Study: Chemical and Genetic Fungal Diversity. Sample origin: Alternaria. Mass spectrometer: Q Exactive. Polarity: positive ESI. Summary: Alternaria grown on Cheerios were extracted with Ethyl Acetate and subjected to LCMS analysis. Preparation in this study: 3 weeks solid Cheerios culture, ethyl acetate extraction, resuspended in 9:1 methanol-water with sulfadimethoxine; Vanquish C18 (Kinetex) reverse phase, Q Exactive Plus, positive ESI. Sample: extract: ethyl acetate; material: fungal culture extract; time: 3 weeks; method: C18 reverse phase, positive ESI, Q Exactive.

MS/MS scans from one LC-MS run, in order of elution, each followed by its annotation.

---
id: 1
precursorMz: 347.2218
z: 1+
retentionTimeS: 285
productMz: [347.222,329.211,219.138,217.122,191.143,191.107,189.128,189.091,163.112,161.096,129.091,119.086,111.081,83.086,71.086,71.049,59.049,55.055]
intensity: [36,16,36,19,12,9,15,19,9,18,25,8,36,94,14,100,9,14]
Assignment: Fragment formulas: 219.138 C14H19O2+, 83.086 C6H11+, 71.049 C4H7O+. Composition C21H31O4+; not identified further.

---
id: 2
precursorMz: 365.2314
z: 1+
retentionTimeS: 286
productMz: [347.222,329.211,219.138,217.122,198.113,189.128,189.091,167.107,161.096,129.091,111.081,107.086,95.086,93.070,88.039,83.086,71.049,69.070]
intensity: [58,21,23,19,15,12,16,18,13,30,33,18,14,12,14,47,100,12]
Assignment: Main product ions: 347.222 C21H31O4+, 219.138 C14H19O2+, 129.091 C7H13O2+, 111.081 C7H11O+, 83.086 C6H11+, 71.049 C4H7O+. Composition C21H33O5+; not identified further.

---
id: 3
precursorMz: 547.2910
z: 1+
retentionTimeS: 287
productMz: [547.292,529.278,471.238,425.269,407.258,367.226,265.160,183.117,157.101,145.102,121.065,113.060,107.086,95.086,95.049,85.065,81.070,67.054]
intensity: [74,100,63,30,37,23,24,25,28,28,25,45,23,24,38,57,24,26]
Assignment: Fragments: 529.278 C30H41O8+, 471.238 C27H35O7+, 407.258 C27H35O3+, 113.060 C6H9O2+, 95.049 C6H7O+, 85.065 C5H9O+. Composition C30H43O9+; not identified further.

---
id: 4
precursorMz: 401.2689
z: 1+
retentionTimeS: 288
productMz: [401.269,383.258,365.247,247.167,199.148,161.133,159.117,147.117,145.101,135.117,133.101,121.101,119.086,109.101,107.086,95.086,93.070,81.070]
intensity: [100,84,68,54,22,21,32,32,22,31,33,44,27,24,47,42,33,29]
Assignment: Peaks explained: 383.258 C25H35O3+, 365.247 C25H33O2+. Composition C25H37O4+; not identified further.

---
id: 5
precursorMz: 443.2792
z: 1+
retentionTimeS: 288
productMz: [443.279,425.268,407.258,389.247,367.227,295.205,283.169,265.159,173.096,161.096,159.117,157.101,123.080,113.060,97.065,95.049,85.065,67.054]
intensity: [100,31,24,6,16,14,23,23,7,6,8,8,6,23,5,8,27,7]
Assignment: Assigned ions: 425.268 C27H37O4+, 407.258 C27H35O3+, 283.169 C19H23O2+, 85.065 C5H9O+. Composition C27H39O5+; not identified further.

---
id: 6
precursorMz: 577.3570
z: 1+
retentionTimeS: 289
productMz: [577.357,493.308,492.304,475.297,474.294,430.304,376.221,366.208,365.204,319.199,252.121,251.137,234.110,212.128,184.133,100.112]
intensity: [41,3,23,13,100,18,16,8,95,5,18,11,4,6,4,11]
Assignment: Fragments: 492.304 C24H43N3NaO6+, 474.294 C24H41N3NaO5+, 430.304 C23H41N3NaO3+, 252.121 C11H19NNaO4+. C28H50N4NaO7+; most likely C28H50N4O7 as [M+Na]+. No structure assigned.

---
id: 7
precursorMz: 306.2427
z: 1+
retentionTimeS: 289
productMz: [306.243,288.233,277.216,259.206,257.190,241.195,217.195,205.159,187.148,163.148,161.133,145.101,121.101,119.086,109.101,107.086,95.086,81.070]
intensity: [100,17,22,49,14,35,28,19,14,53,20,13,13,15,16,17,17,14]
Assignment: Assigned ions: 277.216 C18H29O2+, 259.206 C18H27O+, 241.195 C18H25+, 217.195 C16H25+, 163.148 C12H19+, 161.133 C12H17+. Composition C19H32NO2+; not identified further.

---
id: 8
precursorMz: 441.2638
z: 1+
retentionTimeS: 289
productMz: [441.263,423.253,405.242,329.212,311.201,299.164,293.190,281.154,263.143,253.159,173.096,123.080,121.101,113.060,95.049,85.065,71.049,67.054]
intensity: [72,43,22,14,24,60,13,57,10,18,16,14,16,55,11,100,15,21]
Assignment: Fragment formulas: 299.164 C19H23O3+, 85.065 C5H9O+. Composition C27H37O5+; not identified further.

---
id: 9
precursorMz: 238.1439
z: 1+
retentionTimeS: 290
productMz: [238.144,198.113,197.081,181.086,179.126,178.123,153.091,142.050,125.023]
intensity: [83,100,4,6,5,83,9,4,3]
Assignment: Peaks explained: 198.113 C10H16NO3+, 178.123 C11H16NO+. Composition C13H20NO3+; not identified further.

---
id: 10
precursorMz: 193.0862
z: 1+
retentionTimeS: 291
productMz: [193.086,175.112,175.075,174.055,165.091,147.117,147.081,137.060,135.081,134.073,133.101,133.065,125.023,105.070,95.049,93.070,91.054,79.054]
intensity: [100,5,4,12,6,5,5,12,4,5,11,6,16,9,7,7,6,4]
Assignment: Fragment formulas: 137.060 C8H9O2+, 125.023 C6H5O3+, 105.070 C8H9+, 95.049 C6H7O+. Composition C11H13O3+; not identified further.
Candidates for C11H12O3 [M+H]+, with the chance of each: 4-methoxy-6-[(1E,3E)-penta-1,3-dienyl]pyran-2-one, CC=CC=Cc1cc(OC)cc(=O)o1, p=0.30; something else, p=0.70

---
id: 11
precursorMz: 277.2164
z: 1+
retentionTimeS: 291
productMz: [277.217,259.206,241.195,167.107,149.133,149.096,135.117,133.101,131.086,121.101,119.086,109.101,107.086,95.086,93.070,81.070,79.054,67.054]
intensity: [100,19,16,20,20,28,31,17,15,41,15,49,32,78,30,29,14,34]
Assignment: Fragments: 109.101 C8H13+, 95.086 C7H11+. Composition C18H29O2+; not identified further. Likely class: Fatty Acyls.

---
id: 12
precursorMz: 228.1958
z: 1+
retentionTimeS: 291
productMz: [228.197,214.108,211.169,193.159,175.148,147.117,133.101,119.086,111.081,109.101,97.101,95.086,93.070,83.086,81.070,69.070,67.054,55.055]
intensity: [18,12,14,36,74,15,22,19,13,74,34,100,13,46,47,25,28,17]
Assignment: Composition C13H26NO2+; not identified further.

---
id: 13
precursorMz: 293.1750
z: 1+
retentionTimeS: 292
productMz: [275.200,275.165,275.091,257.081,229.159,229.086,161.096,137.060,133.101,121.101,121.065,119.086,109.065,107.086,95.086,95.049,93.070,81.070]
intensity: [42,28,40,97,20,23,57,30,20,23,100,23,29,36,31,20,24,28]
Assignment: Main product ions: 161.096 C11H13O+, 121.065 C8H9O+, 107.086 C8H11+. Composition C17H25O4+; not identified further.

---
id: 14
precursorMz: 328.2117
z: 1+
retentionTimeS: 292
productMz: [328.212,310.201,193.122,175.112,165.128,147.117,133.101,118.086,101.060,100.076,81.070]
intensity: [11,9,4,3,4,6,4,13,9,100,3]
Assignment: Main product ions: 310.201 C17H28NO4+, 193.122 C12H17O2+, 147.117 C11H15+, 118.086 C5H12NO2+, 101.060 C5H9O2+, 100.076 C5H10NO+. Composition C17H30NO5+; not identified further.

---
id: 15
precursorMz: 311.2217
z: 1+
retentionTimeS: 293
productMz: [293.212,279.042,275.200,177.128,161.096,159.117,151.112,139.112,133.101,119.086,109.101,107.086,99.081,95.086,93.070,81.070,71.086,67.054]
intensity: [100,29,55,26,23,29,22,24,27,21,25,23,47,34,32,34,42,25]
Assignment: Main product ions: 293.212 C18H29O3+, 275.200 C18H27O2+. Composition C18H31O4+; not identified further.

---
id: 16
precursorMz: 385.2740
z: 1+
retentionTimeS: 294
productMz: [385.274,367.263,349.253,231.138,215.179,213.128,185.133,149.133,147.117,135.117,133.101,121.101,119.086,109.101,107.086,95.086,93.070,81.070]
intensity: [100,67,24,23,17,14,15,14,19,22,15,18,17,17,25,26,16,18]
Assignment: Fragment formulas: 367.263 C25H35O2+, 349.253 C25H33O+, 231.138 C15H19O2+, 135.117 C10H15+, 107.086 C8H11+, 95.086 C7H11+. Composition C25H37O3+; not identified further.

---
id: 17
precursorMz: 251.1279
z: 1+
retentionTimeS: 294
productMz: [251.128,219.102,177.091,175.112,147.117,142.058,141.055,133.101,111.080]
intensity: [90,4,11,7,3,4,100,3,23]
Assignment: Peaks explained: 177.091 C11H13O2+, 141.055 C7H9O3+, 111.080 C7H11O+. C14H19O4+; most likely C14H18O4 as [M+H]+. No structure assigned.

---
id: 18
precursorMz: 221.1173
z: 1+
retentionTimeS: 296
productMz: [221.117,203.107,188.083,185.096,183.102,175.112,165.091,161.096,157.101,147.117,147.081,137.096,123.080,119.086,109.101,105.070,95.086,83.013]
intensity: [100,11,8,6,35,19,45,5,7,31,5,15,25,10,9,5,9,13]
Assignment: Main product ions: 183.102 C10H15O3+, 175.112 C12H15O+, 165.091 C10H13O2+, 147.117 C11H15+, 137.096 C9H13O+, 123.080 C8H11O+. Composition C13H17O3+; not identified further.

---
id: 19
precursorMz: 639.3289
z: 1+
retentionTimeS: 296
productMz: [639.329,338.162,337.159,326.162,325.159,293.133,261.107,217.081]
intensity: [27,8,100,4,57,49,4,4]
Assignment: Not annotated.

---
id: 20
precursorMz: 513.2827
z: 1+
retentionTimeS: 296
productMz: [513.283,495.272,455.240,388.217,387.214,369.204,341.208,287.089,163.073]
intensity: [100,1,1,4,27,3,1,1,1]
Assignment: Assigned ions: 387.214 C21H32NaO5+, 369.204 C21H30NaO4+. C28H42NaO7+; most likely C28H42O7 as [M+Na]+. No structure assigned.
